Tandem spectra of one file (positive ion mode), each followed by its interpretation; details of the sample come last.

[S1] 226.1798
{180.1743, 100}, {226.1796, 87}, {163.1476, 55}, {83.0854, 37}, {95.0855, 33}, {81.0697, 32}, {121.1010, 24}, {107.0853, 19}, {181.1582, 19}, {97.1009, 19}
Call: Level 3: related to the [M+H-H2O]+ ion of Brassylic acid, O=C(O)CCCCCCCCCCCC(=O)O, with +HN -O (-0.9840 Da). 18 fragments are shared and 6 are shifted. Ion formula C13H24NO2+. The formula is firmer than the structure. Eluted at 6.5 min.
Assigned peaks: 81.0697: C6H9+; 83.0854: C6H11+; 95.0855: C7H11+; 97.1009: C7H13+; 107.0853: C8H11+; 121.1010: C9H13+; 163.1476: C12H19+ (CH5NO2 lost); 180.1743: C12H22N+ (CH2O2 lost); 181.1582: C12H21O+ (CH3NO lost); 226.1796: C13H24NO2+ (precursor)

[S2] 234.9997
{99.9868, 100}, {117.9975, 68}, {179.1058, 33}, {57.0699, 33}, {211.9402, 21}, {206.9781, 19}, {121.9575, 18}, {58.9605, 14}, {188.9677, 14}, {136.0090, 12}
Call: Unassigned. Eluted at 6.8 min.

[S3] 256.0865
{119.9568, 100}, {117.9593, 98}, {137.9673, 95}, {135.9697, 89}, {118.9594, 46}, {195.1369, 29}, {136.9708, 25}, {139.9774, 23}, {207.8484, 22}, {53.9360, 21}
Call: Unassigned. Eluted at 6.8 min.

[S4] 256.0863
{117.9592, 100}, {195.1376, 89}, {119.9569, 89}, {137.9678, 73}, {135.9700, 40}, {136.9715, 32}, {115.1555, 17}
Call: Unknown. Eluted at 7.2 min.

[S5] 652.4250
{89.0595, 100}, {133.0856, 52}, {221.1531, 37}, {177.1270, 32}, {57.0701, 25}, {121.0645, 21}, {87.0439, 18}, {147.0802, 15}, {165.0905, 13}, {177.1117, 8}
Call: C32H62NO12+; most likely C32H58O12 as [M+NH4]+. No structure assigned. Eluted at 7.5 min.
Assigned peaks: 57.0701: C4H9+; 87.0439: C4H7O2+; 89.0595: C4H9O2+; 121.0645: C8H9O+; 133.0856: C6H13O3+; 147.0802: C10H11O+; 165.0905: C10H13O2+; 177.1117: C8H17O4+; 177.1270: C12H17O+; 221.1531: C14H21O2+
Ranked candidates for C32H58O12 [M+NH4]+: CC(C)(C)c1ccc(OCCOCCOCCOCCOCCOCCOCCOCCOCCOCCOCCO)cc1 (in silico): 22%; other: 78%

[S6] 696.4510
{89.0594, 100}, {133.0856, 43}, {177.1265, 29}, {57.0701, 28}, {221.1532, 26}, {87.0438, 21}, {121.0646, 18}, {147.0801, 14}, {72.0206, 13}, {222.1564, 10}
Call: C34H66NO13+; most likely C34H62O13 as [M+NH4]+. No structure assigned. Likely class: Benzene and substituted derivatives. Eluted at 7.5 min.
Assigned peaks: 57.0701: C4H9+; 87.0438: C4H7O2+; 89.0594: C4H9O2+; 121.0646: C8H9O+; 133.0856: C6H13O3+; 147.0801: C10H11O+; 177.1265: C12H17O+; 221.1532: C14H21O2+
Ranked candidates for C34H62O13 [M+NH4]+: CC(C)(C)c1ccc(OCCOCCOCCOCCOCCOCCOCCOCCOCCOCCOCCOCCO)cc1 (in silico): 19%; Cc1ccc(C(C)C)c(OCCOCCOCCOCCOCCOCCOCCOCCOCCOCCOCCOCCO)c1: 4%; other: 77%

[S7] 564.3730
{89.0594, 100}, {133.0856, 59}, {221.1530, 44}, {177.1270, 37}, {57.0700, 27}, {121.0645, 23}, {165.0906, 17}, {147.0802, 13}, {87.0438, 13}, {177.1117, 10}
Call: C28H54NO10+; most likely C28H50O10 as [M+NH4]+. No structure assigned. Eluted at 7.5 min.
Assigned peaks: 57.0700: C4H9+; 87.0438: C4H7O2+; 89.0594: C4H9O2+; 121.0645: C8H9O+; 133.0856: C6H13O3+; 147.0802: C10H11O+; 165.0906: C10H13O2+; 177.1117: C8H17O4+; 177.1270: C12H17O+; 221.1530: C14H21O2+
Ranked candidates for C28H50O10 [M+NH4]+: CC(C)(C)c1ccc(OCCOCCOCCOCCOCCOCCOCCOCCOCCO)cc1 (in silico): 14%; other: 86%

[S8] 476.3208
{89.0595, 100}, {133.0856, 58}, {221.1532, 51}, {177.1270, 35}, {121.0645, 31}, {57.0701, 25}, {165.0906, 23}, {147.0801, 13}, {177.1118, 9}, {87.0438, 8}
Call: C24H46NO8+; most likely C24H42O8 as [M+NH4]+. No structure assigned. Eluted at 7.6 min.
Assigned peaks: 57.0701: C4H9+; 87.0438: C4H7O2+; 89.0595: C4H9O2+; 121.0645: C8H9O+; 133.0856: C6H13O3+; 147.0801: C10H11O+; 165.0906: C10H13O2+; 177.1118: C8H17O4+; 177.1270: C12H17O+; 221.1532: C14H21O2+
Ranked candidates for C24H42O8 [M+NH4]+: CC(C)(C)c1ccc(OCCOCCOCCOCCOCCOCCOCCO)cc1 (in silico): 12%; CCC(C)c1ccc(OCCOCCOCCOCCOCCOCCOCCO)cc1 (in silico): 3%; other: 85%

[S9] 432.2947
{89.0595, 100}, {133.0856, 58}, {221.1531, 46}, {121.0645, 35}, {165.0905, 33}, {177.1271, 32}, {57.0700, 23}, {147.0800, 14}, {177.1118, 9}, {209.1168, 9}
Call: C22H42NO7+; most likely C22H38O7 as [M+NH4]+. No structure assigned. Eluted at 7.6 min.
Assigned peaks: 57.0700: C4H9+; 89.0595: C4H9O2+; 121.0645: C8H9O+; 133.0856: C6H13O3+; 147.0800: C10H11O+; 165.0905: C10H13O2+; 177.1118: C8H17O4+; 177.1271: C12H17O+; 209.1168: C12H17O3+; 221.1531: C14H21O2+
Ranked candidates for C22H38O7 [M+NH4]+: CC(C)(C)c1ccc(OCCOCCOCCOCCOCCOCCO)cc1 (in silico): 13%; other: 87%

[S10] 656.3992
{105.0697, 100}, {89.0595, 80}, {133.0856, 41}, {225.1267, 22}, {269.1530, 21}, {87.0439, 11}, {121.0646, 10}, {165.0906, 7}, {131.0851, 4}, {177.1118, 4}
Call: C34H58NO11+; most likely C34H54O11 as [M+NH4]+. No structure assigned. Eluted at 7.7 min.
Assigned peaks: 87.0439: C4H7O2+; 89.0595: C4H9O2+; 105.0697: C8H9+; 121.0646: C8H9O+; 133.0856: C6H13O3+; 165.0906: C10H13O2+; 225.1267: C16H17O+; 269.1530: C18H21O2+
Ranked candidates for C34H54O11 [M+NH4]+: CC(c1ccccc1)c1ccc(OCCOCCOCCOCCOCCOCCOCCOCCOCCOCCO)cc1 (in silico): 8%; CC(c1ccccc1)c1ccccc1OCCOCCOCCOCCOCCOCCOCCOCCOCCOCCO (in silico): 3%; other: 89%

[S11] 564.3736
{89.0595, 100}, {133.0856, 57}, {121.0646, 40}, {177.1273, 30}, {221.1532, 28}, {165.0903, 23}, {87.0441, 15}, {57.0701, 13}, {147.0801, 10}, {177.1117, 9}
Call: C28H54NO10+; most likely C28H50O10 as [M+NH4]+. No structure assigned. Likely class: Benzene and substituted derivatives. Eluted at 7.8 min.
Assigned peaks: 57.0701: C4H9+; 87.0441: C4H7O2+; 89.0595: C4H9O2+; 121.0646: C8H9O+; 133.0856: C6H13O3+; 147.0801: C10H11O+; 165.0903: C10H13O2+; 177.1117: C8H17O4+; 177.1273: C12H17O+; 221.1532: C14H21O2+
Ranked candidates for C28H50O10 [M+NH4]+: CC(C)(C)c1ccc(OCCOCCOCCOCCOCCOCCOCCOCCOCCO)cc1 (in silico): 14%; other: 86%

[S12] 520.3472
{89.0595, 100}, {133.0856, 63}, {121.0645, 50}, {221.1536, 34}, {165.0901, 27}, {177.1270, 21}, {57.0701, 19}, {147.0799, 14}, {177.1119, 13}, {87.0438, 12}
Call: C26H50NO9+; most likely C26H46O9 as [M+NH4]+. No structure assigned. Eluted at 7.8 min.
Assigned peaks: 57.0701: C4H9+; 87.0438: C4H7O2+; 89.0595: C4H9O2+; 121.0645: C8H9O+; 133.0856: C6H13O3+; 147.0799: C10H11O+; 165.0901: C10H13O2+; 177.1119: C8H17O4+; 177.1270: C12H17O+; 221.1536: C14H21O2+

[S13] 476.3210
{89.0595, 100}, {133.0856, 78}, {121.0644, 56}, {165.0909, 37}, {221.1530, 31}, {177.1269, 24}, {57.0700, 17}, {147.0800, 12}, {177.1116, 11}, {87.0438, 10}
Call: C24H46NO8+; most likely C24H42O8 as [M+NH4]+. No structure assigned. Eluted at 7.8 min.
Assigned peaks: 57.0700: C4H9+; 87.0438: C4H7O2+; 89.0595: C4H9O2+; 121.0644: C8H9O+; 133.0856: C6H13O3+; 147.0800: C10H11O+; 165.0909: C10H13O2+; 177.1116: C8H17O4+; 177.1269: C12H17O+; 221.1530: C14H21O2+
Ranked candidates for C24H42O8 [M+NH4]+: CC(C)(C)c1ccc(OCCOCCOCCOCCOCCOCCOCCO)cc1 (in silico): 12%; CCC(C)c1ccc(OCCOCCOCCOCCOCCOCCOCCO)cc1 (in silico): 3%; other: 85%

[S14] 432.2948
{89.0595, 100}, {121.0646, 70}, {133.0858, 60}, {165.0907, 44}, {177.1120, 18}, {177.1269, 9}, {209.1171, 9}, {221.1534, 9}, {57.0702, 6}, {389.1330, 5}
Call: C22H42NO7+; most likely C22H38O7 as [M+NH4]+. No structure assigned. Eluted at 7.9 min.
Assigned peaks: 57.0702: C4H9+; 89.0595: C4H9O2+; 121.0646: C8H9O+; 133.0858: C6H13O3+; 165.0907: C10H13O2+; 177.1120: C8H17O4+; 177.1269: C12H17O+; 209.1171: C12H17O3+; 221.1534: C14H21O2+
Ranked candidates for C22H38O7 [M+NH4]+: CC(C)(C)c1ccc(OCCOCCOCCOCCOCCOCCO)cc1 (in silico): 13%; other: 87%

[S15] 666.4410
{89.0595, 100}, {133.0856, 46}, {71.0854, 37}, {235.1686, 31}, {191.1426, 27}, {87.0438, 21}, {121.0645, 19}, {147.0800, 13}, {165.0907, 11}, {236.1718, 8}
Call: C33H64NO12+; most likely C33H60O12 as [M+NH4]+. No structure assigned. Eluted at 8.0 min.
Assigned peaks: 71.0854: C5H11+; 87.0438: C4H7O2+; 89.0595: C4H9O2+; 121.0645: C8H9O+; 133.0856: C6H13O3+; 147.0800: C10H11O+; 165.0907: C10H13O2+; 191.1426: C13H19O+; 235.1686: C15H23O2+
Ranked candidates for C33H60O12 [M+NH4]+: CCC(C)(C)c1ccc(OCCOCCOCCOCCOCCOCCOCCOCCOCCOCCOCCO)cc1 (in silico): 19%; other: 81%

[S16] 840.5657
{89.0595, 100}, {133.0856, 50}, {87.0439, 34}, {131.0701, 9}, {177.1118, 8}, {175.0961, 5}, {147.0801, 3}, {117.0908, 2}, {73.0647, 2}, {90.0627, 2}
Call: C42H82NO15+; most likely C42H78O15 as [M+NH4]+. No structure assigned. Eluted at 8.4 min.
Assigned peaks: 87.0439: C4H7O2+; 89.0595: C4H9O2+; 131.0701: C6H11O3+; 133.0856: C6H13O3+; 175.0961: C8H15O4+; 177.1118: C8H17O4+
Ranked candidates for C42H78O15 [M+NH4]+: Triton X-100.14, CC(C)(C)CC(C)(C)c1ccc(OCCOCCOCCOCCOCCOCCOCCOCCOCCOCCOCCOCCOCCOCCO)cc1: 32%; CCCCCCCCc1ccc(OCCOCCOCCOCCOCCOCCOCCOCCOCCOCCOCCOCCOCCOCCO)cc1: 27%; other: 41%

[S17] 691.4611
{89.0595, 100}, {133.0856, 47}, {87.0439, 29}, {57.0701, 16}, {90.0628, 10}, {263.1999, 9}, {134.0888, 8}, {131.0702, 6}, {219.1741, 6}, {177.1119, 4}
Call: The ion is C36H67O12+. Likely class: Benzene and substituted derivatives. Eluted at 8.5 min.
Assigned peaks: 57.0701: C4H9+; 87.0439: C4H7O2+; 89.0595: C4H9O2+; 131.0702: C6H11O3+; 133.0856: C6H13O3+; 177.1119: C8H17O4+; 219.1741: C15H23O+; 263.1999: C17H27O2+

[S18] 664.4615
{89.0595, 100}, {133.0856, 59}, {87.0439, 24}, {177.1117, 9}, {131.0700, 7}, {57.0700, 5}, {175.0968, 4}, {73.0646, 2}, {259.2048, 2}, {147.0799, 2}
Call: C34H66NO11+; most likely C34H62O11 as [M+NH4]+. No structure assigned. Eluted at 8.5 min.
Assigned peaks: 57.0700: C4H9+; 87.0439: C4H7O2+; 89.0595: C4H9O2+; 131.0700: C6H11O3+; 133.0856: C6H13O3+; 177.1117: C8H17O4+
Ranked candidates for C34H62O11 [M+NH4]+: Oxtoxynol-10, CC(C)(C)CC(C)(C)c1ccc(OCCOCCOCCOCCOCCOCCOCCOCCOCCOCCO)cc1: 48%; CCCCCCCCc1ccc(OCCOCCOCCOCCOCCOCCOCCOCCOCCOCCO)cc1: 10%; other: 42%

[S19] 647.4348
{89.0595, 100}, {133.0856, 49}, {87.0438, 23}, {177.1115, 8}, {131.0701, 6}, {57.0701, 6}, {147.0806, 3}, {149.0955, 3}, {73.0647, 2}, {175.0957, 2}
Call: The ion is C34H63O11+. Eluted at 8.5 min.
Assigned peaks: 57.0701: C4H9+; 87.0438: C4H7O2+; 89.0595: C4H9O2+; 131.0701: C6H11O3+; 133.0856: C6H13O3+; 177.1115: C8H17O4+

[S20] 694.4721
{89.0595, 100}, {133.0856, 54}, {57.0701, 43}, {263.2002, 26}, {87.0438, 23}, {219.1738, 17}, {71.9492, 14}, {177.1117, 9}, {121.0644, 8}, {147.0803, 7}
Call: C35H68NO12+; most likely C35H64O12 as [M+NH4]+. No structure assigned. Eluted at 8.6 min.
Assigned peaks: 57.0701: C4H9+; 87.0438: C4H7O2+; 89.0595: C4H9O2+; 121.0644: C8H9O+; 133.0856: C6H13O3+; 147.0803: C10H11O+; 177.1117: C8H17O4+; 219.1738: C15H23O+; 263.2002: C17H27O2+

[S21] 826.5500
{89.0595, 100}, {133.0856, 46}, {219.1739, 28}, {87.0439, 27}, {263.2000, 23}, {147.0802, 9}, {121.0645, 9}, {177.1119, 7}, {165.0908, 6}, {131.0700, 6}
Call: C41H80NO15+; most likely C41H76O15 as [M+NH4]+. No structure assigned. Eluted at 8.6 min.
Assigned peaks: 87.0439: C4H7O2+; 89.0595: C4H9O2+; 121.0645: C8H9O+; 131.0700: C6H11O3+; 133.0856: C6H13O3+; 147.0802: C10H11O+; 165.0908: C10H13O2+; 177.1119: C8H17O4+; 219.1739: C15H23O+; 263.2000: C17H27O2+

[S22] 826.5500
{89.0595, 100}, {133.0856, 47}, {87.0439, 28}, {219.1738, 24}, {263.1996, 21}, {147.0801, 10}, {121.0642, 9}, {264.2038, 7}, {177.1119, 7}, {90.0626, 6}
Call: C41H80NO15+; most likely C41H76O15 as [M+NH4]+. No structure assigned. Eluted at 8.6 min.
Assigned peaks: 87.0439: C4H7O2+; 89.0595: C4H9O2+; 121.0642: C8H9O+; 133.0856: C6H13O3+; 147.0801: C10H11O+; 177.1119: C8H17O4+; 219.1738: C15H23O+; 263.1996: C17H27O2+

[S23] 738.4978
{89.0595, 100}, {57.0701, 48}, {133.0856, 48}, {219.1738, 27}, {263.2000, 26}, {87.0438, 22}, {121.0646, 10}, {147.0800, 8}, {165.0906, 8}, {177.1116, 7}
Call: C37H72NO13+; most likely C37H68O13 as [M+NH4]+. No structure assigned. Eluted at 8.6 min.
Assigned peaks: 57.0701: C4H9+; 87.0438: C4H7O2+; 89.0595: C4H9O2+; 121.0646: C8H9O+; 133.0856: C6H13O3+; 147.0800: C10H11O+; 165.0906: C10H13O2+; 177.1116: C8H17O4+; 219.1738: C15H23O+; 263.2000: C17H27O2+

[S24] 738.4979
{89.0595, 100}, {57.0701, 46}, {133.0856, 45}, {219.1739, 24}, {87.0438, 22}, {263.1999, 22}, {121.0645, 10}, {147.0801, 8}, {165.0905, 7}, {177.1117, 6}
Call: C37H72NO13+; most likely C37H68O13 as [M+NH4]+. No structure assigned. Eluted at 8.6 min.
Assigned peaks: 57.0701: C4H9+; 87.0438: C4H7O2+; 89.0595: C4H9O2+; 121.0645: C8H9O+; 133.0856: C6H13O3+; 147.0801: C10H11O+; 165.0905: C10H13O2+; 177.1117: C8H17O4+; 219.1739: C15H23O+; 263.1999: C17H27O2+

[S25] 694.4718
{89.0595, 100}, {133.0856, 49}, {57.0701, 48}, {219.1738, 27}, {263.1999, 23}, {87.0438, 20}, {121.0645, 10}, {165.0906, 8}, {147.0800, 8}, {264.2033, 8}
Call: C35H68NO12+; most likely C35H64O12 as [M+NH4]+. No structure assigned. Eluted at 8.7 min.
Assigned peaks: 57.0701: C4H9+; 87.0438: C4H7O2+; 89.0595: C4H9O2+; 121.0645: C8H9O+; 133.0856: C6H13O3+; 147.0800: C10H11O+; 165.0906: C10H13O2+; 219.1738: C15H23O+; 263.1999: C17H27O2+

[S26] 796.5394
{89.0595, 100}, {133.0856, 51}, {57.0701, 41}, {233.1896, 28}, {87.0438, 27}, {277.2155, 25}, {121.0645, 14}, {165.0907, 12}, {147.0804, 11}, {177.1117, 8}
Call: C40H78NO14+; most likely C40H74O14 as [M+NH4]+. No structure assigned. Eluted at 8.8 min.
Assigned peaks: 57.0701: C4H9+; 87.0438: C4H7O2+; 89.0595: C4H9O2+; 121.0645: C8H9O+; 133.0856: C6H13O3+; 147.0804: C10H11O+; 165.0907: C10H13O2+; 177.1117: C8H17O4+; 233.1896: C16H25O+; 277.2155: C18H29O2+
Ranked candidates for C40H74O14 [M+NH4]+: Triton X-100.13, CC(C)(C)CC(C)(C)c1ccc(OCCOCCOCCOCCOCCOCCOCCOCCOCCOCCOCCOCCOCCO)cc1: 48%; CCCCCCCCc1ccc(OCCOCCOCCOCCOCCOCCOCCOCCOCCOCCOCCOCCOCCO)cc1: 15%; other: 37%

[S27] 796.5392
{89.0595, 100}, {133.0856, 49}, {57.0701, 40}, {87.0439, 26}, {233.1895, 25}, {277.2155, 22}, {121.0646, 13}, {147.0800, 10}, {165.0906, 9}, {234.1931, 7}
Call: C40H78NO14+; most likely C40H74O14 as [M+NH4]+. No structure assigned. Eluted at 8.9 min.
Assigned peaks: 57.0701: C4H9+; 87.0439: C4H7O2+; 89.0595: C4H9O2+; 121.0646: C8H9O+; 133.0856: C6H13O3+; 147.0800: C10H11O+; 165.0906: C10H13O2+; 233.1895: C16H25O+; 277.2155: C18H29O2+
Ranked candidates for C40H74O14 [M+NH4]+: Triton X-100.13, CC(C)(C)CC(C)(C)c1ccc(OCCOCCOCCOCCOCCOCCOCCOCCOCCOCCOCCOCCOCCO)cc1: 48%; CCCCCCCCc1ccc(OCCOCCOCCOCCOCCOCCOCCOCCOCCOCCOCCOCCOCCO)cc1: 15%; other: 37%

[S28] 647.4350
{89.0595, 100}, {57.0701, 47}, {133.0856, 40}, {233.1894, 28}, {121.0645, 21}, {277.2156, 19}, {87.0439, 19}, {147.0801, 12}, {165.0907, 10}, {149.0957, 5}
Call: The ion is C34H63O11+. Likely class: Benzene and substituted derivatives. Eluted at 8.9 min.
Assigned peaks: 57.0701: C4H9+; 87.0439: C4H7O2+; 89.0595: C4H9O2+; 121.0645: C8H9O+; 133.0856: C6H13O3+; 147.0801: C10H11O+; 149.0957: C10H13O+; 165.0907: C10H13O2+; 233.1894: C16H25O+; 277.2156: C18H29O2+

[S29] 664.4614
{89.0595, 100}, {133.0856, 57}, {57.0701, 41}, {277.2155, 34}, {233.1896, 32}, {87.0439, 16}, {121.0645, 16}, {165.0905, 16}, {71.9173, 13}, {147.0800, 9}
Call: Level 3: related to the [M+NH4]+ ion of Nonoxynol-9, CCCCCCCCCc1ccc(OCCOCCOCCOCCOCCOCCOCCOCCOCCO)cc1, with +CH2O (+30.0106 Da). (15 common, 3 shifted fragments) So [M+NH4]+ of C34H62O11. Treat the relationship as a lead only. Eluted at 8.9 min.
Assigned peaks: 57.0701: C4H9+; 87.0439: C4H7O2+; 89.0595: C4H9O2+; 121.0645: C8H9O+; 133.0856: C6H13O3+; 147.0800: C10H11O+; 165.0905: C10H13O2+; 277.2155: C18H29O2+

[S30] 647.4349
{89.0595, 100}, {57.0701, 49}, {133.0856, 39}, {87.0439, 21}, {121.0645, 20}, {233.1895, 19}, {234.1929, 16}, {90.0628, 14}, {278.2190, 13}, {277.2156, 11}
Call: The ion is C34H63O11+. Eluted at 8.9 min.
Assigned peaks: 57.0701: C4H9+; 87.0439: C4H7O2+; 89.0595: C4H9O2+; 121.0645: C8H9O+; 133.0856: C6H13O3+; 233.1895: C16H25O+; 277.2156: C18H29O2+

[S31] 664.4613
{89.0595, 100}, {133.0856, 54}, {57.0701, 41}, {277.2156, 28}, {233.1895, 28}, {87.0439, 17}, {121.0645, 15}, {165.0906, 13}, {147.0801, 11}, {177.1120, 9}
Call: C34H66NO11+; most likely C34H62O11 as [M+NH4]+. No structure assigned. Eluted at 8.9 min.
Assigned peaks: 57.0701: C4H9+; 87.0439: C4H7O2+; 89.0595: C4H9O2+; 121.0645: C8H9O+; 133.0856: C6H13O3+; 147.0801: C10H11O+; 165.0906: C10H13O2+; 177.1120: C8H17O4+; 233.1895: C16H25O+; 277.2156: C18H29O2+
Ranked candidates for C34H62O11 [M+NH4]+: Oxtoxynol-10, CC(C)(C)CC(C)(C)c1ccc(OCCOCCOCCOCCOCCOCCOCCOCCOCCOCCO)cc1: 48%; CCCCCCCCc1ccc(OCCOCCOCCOCCOCCOCCOCCOCCOCCOCCO)cc1: 10%; other: 42%

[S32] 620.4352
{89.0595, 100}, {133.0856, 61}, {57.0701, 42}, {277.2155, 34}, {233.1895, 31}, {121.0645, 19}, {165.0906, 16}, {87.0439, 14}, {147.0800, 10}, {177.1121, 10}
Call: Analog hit: Nonoxynol-9 | CCCCCCCCCc1ccc(OCCOCCOCCOCCOCCOCCOCCOCCOCCO)cc1 | [M+NH4]+ | delta -14.0157 | -CH2. 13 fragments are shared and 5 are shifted. Formula C32H58O10, [M+NH4]+. Probably one CH2 fewer (demethylated form or lower homolog); the site is not known. The formula is firmer than the structure. Eluted at 9.0 min.
Assigned peaks: 57.0701: C4H9+; 87.0439: C4H7O2+; 89.0595: C4H9O2+; 121.0645: C8H9O+; 133.0856: C6H13O3+; 147.0800: C10H11O+; 165.0906: C10H13O2+; 177.1121: C8H17O4+; 233.1895: C16H25O+; 277.2155: C18H29O2+

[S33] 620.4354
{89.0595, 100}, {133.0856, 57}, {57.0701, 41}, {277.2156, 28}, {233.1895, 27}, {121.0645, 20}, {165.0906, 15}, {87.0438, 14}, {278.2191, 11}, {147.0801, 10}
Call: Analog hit: Nonoxynol-9 | CCCCCCCCCc1ccc(OCCOCCOCCOCCOCCOCCOCCOCCOCCO)cc1 | [M+NH4]+ | delta -14.0157 | -CH2. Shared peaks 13, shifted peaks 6. Formula C32H58O10, [M+NH4]+. Likely change: one CH2 fewer (demethylated form or lower homolog). The formula is firmer than the structure. Eluted at 9.0 min.
Assigned peaks: 57.0701: C4H9+; 87.0438: C4H7O2+; 89.0595: C4H9O2+; 121.0645: C8H9O+; 133.0856: C6H13O3+; 147.0801: C10H11O+; 165.0906: C10H13O2+; 233.1895: C16H25O+; 277.2156: C18H29O2+

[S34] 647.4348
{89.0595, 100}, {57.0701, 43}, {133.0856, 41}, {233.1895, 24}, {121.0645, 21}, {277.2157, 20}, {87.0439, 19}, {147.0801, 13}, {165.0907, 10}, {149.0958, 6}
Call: The ion is C34H63O11+. Eluted at 9.0 min.
Assigned peaks: 57.0701: C4H9+; 87.0439: C4H7O2+; 89.0595: C4H9O2+; 121.0645: C8H9O+; 133.0856: C6H13O3+; 147.0801: C10H11O+; 149.0958: C10H13O+; 165.0907: C10H13O2+; 233.1895: C16H25O+; 277.2157: C18H29O2+

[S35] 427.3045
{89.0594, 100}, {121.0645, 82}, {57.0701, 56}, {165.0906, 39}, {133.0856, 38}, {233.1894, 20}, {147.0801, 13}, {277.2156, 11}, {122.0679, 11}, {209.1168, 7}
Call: C24H43O6+; most likely C24H42O6 as [M+H]+. No structure assigned. Likely class: Benzene and substituted derivatives. Eluted at 9.1 min.
Assigned peaks: 57.0701: C4H9+; 121.0645: C8H9O+; 147.0801: C10H11O+; 165.0906: C10H13O2+; 209.1168: C12H17O3+; 233.1894: C16H25O+; 277.2156: C18H29O2+
Ranked candidates for C24H42O6 [M+H]+: CC(C)(C)CC(C)(C)c1ccc(OCCOCCOCCOCCOCCO)cc1: 52%; other: 48%

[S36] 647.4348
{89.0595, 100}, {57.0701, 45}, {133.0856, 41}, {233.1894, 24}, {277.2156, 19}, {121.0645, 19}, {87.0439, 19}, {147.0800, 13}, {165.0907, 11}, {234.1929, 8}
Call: The ion is C34H63O11+. Eluted at 9.1 min.
Assigned peaks: 57.0701: C4H9+; 87.0439: C4H7O2+; 89.0595: C4H9O2+; 121.0645: C8H9O+; 133.0856: C6H13O3+; 147.0800: C10H11O+; 165.0907: C10H13O2+; 233.1894: C16H25O+; 277.2156: C18H29O2+

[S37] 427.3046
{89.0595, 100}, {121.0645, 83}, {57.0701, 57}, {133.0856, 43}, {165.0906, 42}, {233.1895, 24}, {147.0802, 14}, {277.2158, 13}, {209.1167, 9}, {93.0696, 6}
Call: C24H43O6+; most likely C24H42O6 as [M+H]+. No structure assigned. Eluted at 9.1 min.
Assigned peaks: 57.0701: C4H9+; 93.0696: C7H9+; 121.0645: C8H9O+; 147.0802: C10H11O+; 165.0906: C10H13O2+; 209.1167: C12H17O3+; 233.1895: C16H25O+; 277.2158: C18H29O2+
Ranked candidates for C24H42O6 [M+H]+: CC(C)(C)CC(C)(C)c1ccc(OCCOCCOCCOCCOCCO)cc1: 53%; other: 47%

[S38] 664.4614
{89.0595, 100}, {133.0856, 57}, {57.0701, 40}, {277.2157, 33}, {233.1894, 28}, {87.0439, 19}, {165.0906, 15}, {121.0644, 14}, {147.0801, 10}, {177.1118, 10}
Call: Level 3: related to the [M+NH4]+ ion of Nonoxynol-9, CCCCCCCCCc1ccc(OCCOCCOCCOCCOCCOCCOCCOCCOCCO)cc1, with +CH2O (+30.0106 Da). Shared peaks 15, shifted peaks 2. Formula C34H62O11, [M+NH4]+. The scaffold is a hypothesis. Eluted at 9.1 min.
Assigned peaks: 57.0701: C4H9+; 87.0439: C4H7O2+; 89.0595: C4H9O2+; 121.0644: C8H9O+; 133.0856: C6H13O3+; 147.0801: C10H11O+; 165.0906: C10H13O2+; 177.1118: C8H17O4+; 277.2157: C18H29O2+

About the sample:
Source: Staphylococcus aureus
Acquired on: Q Exactive Plus
Material: purified lipoprotein Lpl1 tryptic digest
Extract: trypsin digest in MeOH/H2O 1:1
Strain: SA113
Dataset: Staphylococcus aureus lipopeptides
